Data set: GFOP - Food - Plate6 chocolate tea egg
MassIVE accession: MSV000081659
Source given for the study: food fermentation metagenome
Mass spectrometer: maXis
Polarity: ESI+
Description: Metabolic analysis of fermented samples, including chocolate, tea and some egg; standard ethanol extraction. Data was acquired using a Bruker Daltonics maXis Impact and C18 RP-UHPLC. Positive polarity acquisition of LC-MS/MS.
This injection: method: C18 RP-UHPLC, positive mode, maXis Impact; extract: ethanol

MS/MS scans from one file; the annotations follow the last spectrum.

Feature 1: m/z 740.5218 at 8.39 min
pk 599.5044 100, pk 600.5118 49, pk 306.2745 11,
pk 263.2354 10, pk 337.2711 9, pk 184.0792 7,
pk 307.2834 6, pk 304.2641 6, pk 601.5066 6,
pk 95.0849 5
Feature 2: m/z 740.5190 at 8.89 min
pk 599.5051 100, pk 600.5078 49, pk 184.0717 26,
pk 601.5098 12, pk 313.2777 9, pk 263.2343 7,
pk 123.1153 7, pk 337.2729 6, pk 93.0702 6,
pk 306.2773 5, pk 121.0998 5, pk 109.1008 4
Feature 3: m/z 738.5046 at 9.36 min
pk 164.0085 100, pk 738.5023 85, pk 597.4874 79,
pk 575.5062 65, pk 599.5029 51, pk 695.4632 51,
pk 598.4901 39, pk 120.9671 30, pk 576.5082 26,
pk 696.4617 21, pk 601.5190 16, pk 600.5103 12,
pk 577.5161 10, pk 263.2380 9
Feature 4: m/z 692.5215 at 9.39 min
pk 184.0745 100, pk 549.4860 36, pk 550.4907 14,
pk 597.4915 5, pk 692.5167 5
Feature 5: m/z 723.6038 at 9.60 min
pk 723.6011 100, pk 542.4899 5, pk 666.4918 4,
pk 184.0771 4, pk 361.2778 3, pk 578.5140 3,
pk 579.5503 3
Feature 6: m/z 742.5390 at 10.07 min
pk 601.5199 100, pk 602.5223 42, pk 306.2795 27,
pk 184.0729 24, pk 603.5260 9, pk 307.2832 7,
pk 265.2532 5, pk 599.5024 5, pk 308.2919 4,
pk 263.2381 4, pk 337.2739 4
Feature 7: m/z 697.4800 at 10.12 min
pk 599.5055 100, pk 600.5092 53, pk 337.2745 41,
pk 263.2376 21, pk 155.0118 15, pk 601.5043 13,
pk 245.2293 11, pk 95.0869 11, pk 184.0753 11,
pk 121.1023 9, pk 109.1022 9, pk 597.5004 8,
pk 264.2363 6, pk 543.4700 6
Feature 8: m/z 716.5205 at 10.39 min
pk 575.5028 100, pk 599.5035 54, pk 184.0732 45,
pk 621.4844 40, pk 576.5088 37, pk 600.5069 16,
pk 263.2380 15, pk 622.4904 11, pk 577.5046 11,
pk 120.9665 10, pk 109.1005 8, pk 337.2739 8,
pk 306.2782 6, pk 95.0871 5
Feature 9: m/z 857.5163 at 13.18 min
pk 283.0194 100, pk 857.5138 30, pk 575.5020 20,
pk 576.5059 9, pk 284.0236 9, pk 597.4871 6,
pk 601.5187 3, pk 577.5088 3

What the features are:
1 (740.5218): Ion formula C41H75NO8P+; adduct and structure open. Likely class: Glycerophospholipids.
Peak assignments: 600.5118: C35H71NO4P+ | 599.5044: C39H67O4+ | 304.2641: C20H34NO+ | 95.0849: C7H11+
2 (740.5190): Ion formula C41H75NO8P+; adduct and structure open.
Peak assignments: 599.5051: C39H67O4+ | 337.2729: C21H37O3+ | 109.1008: C8H13+ | 93.0702: C7H9+
3 (738.5046): Ion formula C39H74NNaO8P+; adduct and structure open. Likely class: Glycerophospholipids.
Peak assignments: 738.5023: precursor | 695.4632: C37H69NaO8P+ | 601.5190: C37H70NaO4+ | 599.5029: C37H68NaO4+ | 577.5161: C35H70NaO4+ | 575.5062: C37H67O4+ | 263.2380: C18H31O+ | 164.0085: C2H8NNaO4P+
4 (692.5215): Lipid PC 29:0 (C37H74NO8P, [M+H]+); chains and positions are not fixed.
Peak assignments: 692.5167: precursor | 184.0745: C5H15NO4P+
5 (723.6038): Unassigned.
6 (742.5390): Ion formula C41H77NO8P+; adduct and structure open. Likely class: Glycerophospholipids.
Peak assignments: 601.5199: C39H69O4+ | 599.5024: C39H67O4+ | 306.2795: C20H36NO+ | 265.2532: C18H33O+ | 263.2381: C18H31O+ | 184.0729: C5H15NO4P+
7 (697.4800): C39H70O8P+; most likely C39H69O8P as [M+H]+. No structure assigned. Likely class: Glycerophospholipids.
Peak assignments: 599.5055: C39H67O4+ | 597.5004: C36H70O4P+ | 337.2745: C21H37O3+ | 263.2376: C18H31O+ | 121.1023: C9H13+ | 109.1022: C8H13+
8 (716.5205): Ion formula C39H75NO8P+; adduct and structure open. Estimated probability 0.99.
Peak assignments: 621.4844: C34H70O7P+ | 575.5028: C37H67O4+ | 337.2739: C21H37O3+ | 263.2380: C18H31O+ | 184.0732: C5H15NO4P+ | 109.1005: C8H13+
9 (857.5163): C43H79NaO13P+; most likely C43H79O13P as [M+Na]+. No structure assigned. Likely class: Glycerophospholipids.
Peak assignments: 857.5138: precursor | 283.0194: C6H13NaO9P+
